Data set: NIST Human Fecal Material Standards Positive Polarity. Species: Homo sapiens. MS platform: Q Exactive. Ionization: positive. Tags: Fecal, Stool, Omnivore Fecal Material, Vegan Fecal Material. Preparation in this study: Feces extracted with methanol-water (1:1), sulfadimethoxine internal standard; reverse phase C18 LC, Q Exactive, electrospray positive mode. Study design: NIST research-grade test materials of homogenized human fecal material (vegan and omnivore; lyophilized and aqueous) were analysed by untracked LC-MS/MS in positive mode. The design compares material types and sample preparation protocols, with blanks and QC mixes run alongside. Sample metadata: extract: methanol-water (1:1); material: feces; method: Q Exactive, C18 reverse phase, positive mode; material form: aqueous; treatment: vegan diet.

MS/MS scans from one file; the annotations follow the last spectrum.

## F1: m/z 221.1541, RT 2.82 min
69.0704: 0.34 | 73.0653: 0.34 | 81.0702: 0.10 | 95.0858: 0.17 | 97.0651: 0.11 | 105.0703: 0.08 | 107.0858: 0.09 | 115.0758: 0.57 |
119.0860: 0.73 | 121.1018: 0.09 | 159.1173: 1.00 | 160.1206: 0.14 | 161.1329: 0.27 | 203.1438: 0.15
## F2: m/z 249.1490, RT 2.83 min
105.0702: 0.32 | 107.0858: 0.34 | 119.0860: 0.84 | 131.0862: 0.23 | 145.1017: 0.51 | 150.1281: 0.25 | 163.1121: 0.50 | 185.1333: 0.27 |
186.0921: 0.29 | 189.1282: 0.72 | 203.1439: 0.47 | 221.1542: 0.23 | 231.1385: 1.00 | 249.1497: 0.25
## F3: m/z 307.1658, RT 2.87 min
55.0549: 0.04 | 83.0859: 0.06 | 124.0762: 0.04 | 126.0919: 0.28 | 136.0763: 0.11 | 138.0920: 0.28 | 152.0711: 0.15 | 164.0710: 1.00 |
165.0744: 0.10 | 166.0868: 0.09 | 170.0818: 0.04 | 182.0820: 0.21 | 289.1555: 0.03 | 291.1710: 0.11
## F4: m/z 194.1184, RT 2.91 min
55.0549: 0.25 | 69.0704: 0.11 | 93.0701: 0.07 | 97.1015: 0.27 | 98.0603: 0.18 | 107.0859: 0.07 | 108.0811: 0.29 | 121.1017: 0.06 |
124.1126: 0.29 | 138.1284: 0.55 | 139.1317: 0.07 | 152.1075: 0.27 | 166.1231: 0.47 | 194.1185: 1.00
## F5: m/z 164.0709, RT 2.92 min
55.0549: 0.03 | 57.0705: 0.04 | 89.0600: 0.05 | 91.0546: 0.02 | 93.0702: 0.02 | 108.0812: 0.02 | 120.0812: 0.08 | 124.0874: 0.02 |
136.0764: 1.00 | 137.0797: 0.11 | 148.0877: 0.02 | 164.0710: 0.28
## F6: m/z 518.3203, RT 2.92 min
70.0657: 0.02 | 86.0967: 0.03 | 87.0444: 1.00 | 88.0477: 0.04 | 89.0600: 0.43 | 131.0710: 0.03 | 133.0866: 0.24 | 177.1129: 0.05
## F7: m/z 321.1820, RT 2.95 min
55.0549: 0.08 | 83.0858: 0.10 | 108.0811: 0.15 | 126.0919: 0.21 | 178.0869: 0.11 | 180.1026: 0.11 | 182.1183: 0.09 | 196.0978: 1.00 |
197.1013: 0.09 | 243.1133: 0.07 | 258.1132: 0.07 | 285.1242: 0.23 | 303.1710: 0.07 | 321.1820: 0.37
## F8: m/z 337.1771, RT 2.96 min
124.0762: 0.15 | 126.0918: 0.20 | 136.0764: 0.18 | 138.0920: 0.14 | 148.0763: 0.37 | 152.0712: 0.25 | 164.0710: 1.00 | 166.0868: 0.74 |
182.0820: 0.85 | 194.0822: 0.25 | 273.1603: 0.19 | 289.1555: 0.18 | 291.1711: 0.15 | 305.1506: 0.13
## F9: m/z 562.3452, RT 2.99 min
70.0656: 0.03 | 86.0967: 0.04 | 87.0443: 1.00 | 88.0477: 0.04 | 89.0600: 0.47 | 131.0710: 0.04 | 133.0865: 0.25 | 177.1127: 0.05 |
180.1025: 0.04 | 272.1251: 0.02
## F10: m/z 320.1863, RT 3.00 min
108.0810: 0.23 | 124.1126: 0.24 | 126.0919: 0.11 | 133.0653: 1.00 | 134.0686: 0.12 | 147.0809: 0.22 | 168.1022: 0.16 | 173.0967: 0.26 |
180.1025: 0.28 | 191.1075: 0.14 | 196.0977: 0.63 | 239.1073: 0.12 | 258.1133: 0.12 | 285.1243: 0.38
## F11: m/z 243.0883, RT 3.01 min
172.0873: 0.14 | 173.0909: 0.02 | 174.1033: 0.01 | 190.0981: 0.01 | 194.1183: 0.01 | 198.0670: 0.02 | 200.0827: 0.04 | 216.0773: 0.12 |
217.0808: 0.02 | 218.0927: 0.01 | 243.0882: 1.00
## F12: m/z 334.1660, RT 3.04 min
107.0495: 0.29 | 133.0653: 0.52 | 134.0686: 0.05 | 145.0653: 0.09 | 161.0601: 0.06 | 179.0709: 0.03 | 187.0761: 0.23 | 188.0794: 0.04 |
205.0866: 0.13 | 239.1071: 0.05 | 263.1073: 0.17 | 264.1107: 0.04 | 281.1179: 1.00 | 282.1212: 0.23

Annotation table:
F1 (221.1541): The ion is C14H21O2+.
Peak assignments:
  69.0704 C5H9+
  73.0653 C4H9O+
  81.0702 C6H9+
  95.0858 C7H11+
  97.0651 C6H9O+
  105.0703 C8H9+
  107.0858 C8H11+
  115.0758 C6H11O2+
  119.0860 C9H11+
  121.1018 C9H13+
  159.1173 C12H15+
  161.1329 C12H17+
  203.1438 C14H19O+
F2 (249.1490): Level 4: C15H21O3+.
Peak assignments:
  105.0702 C8H9+
  107.0858 C8H11+
  119.0860 C9H11+
  131.0862 C10H11+
  145.1017 C11H13+
  163.1121 C11H15O+
  185.1333 C14H17+
  189.1282 C13H17O+
  203.1439 C14H19O+
  221.1542 C14H21O2+
  231.1385 C15H19O2+
  249.1497 C15H21O3+ (precursor)
F3 (307.1658): The ion is C16H23N2O4+.
Peak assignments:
  55.0549 C4H7+
  83.0859 C6H11+
  124.0762 C7H10NO+
  126.0919 C7H12NO+
  136.0763 C8H10NO+
  138.0920 C8H12NO+
  152.0711 C8H10NO2+
  164.0710 C9H10NO2+
  166.0868 C9H12NO2+
  170.0818 C8H12NO3+
  182.0820 C9H12NO3+
F4 (194.1184): The ion is C11H16NO2+.
Peak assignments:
  55.0549 C4H7+
  69.0704 C5H9+
  93.0701 C7H9+
  97.1015 C7H13+
  98.0603 C5H8NO+
  107.0859 C8H11+
  108.0811 C7H10N+
  121.1017 C9H13+
  124.1126 C8H14N+
  138.1284 C9H16N+
  152.1075 C9H14NO+
  166.1231 C10H16NO+
  194.1185 C11H16NO2+ (precursor)
F5 (164.0709): The ion is C9H10NO2+.
Peak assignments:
  120.0812 C8H10N+
  136.0764 C8H10NO+
  164.0710 C9H10NO2+ (precursor)
F6 (518.3203): Likely formula C22H44O12 ([M+NH4]+, ion C22H48NO12+).
Peak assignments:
  87.0444 C4H7O2+
  89.0600 C4H9O2+
  133.0866 C6H13O3+
  177.1129 C8H17O4+
Candidates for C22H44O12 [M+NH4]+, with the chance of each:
  CC(=O)OCCOCCOCCOCCOCCOCCOCCOCCOCCOCCO (in silico), p=21%
  COC(=O)CCOCCOCCOCCOCCOCCOCCOCCOCCOCCO, p=3%
  other, p=76%
F7 (321.1820): Tentative composition C17H25N2O4+.
Peak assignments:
  55.0549 C4H7+
  83.0858 C6H11+
  108.0811 C7H10N+
  126.0919 C7H12NO+
  178.0869 C10H12NO2+
  180.1026 C10H14NO2+
  182.1183 C10H16NO2+
  196.0978 C10H14NO3+
  243.1133 C14H15N2O2+
  258.1132 C15H16NO3+
  303.1710 C17H23N2O3+
  321.1820 C17H25N2O4+ (precursor)
F8 (337.1771): Likely formula C17H24N2O5 ([M+H]+, ion C17H25N2O5+).
Peak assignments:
  124.0762 C7H10NO+
  126.0918 C7H12NO+
  136.0764 C8H10NO+
  138.0920 C8H12NO+
  148.0763 C9H10NO+
  152.0712 C8H10NO2+
  164.0710 C9H10NO2+
  166.0868 C9H12NO2+
  182.0820 C9H12NO3+
  194.0822 C10H12NO3+
  273.1603 C16H21N2O2+
  289.1555 C16H21N2O3+
  291.1711 C16H23N2O3+
  305.1506 C16H21N2O4+
F9 (562.3452): Likely formula C24H48O13 ([M+NH4]+, ion C24H52NO13+).
Peak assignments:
  87.0443 C4H7O2+
  89.0600 C4H9O2+
  131.0710 C6H11O3+
  133.0865 C6H13O3+
  177.1127 C8H17O4+
  180.1025 C10H14NO2+
Candidates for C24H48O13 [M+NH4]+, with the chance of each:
  CC(=O)OCCOCCOCCOCCOCCOCCOCCOCCOCCOCCOCCO (in silico), p=22%
  other, p=78%
F10 (320.1863): The ion is C18H26NO4+.
Peak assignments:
  133.0653 C9H9O+
  147.0809 C10H11O+
  168.1022 C9H14NO2+
  173.0967 C12H13O+
  180.1025 C10H14NO2+
  191.1075 C12H15O2+
  196.0977 C10H14NO3+
  239.1073 C16H15O2+
  258.1133 C15H16NO3+
F11 (243.0883): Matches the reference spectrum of lumichrome. Formula C12H10N4O2, ion [M+H]+, structure Cc1cc2nc3nc(O)nc(O)c3nc2cc1C.
Peak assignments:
  172.0873 C10H10N3+
  198.0670 C11H8N3O+
  200.0827 C11H10N3O+
  216.0773 C11H10N3O2+
  243.0882 C12H11N4O2+ (precursor)
F12 (334.1660): Likely formula C18H20O5 ([M+NH4]+, ion C18H24NO5+).
Peak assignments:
  107.0495 C7H7O+
  133.0653 C9H9O+
  145.0653 C10H9O+
  161.0601 C10H9O2+
  187.0761 C12H11O2+
  205.0866 C12H13O3+
  239.1071 C16H15O2+
  263.1073 C18H15O2+
  281.1179 C18H17O3+
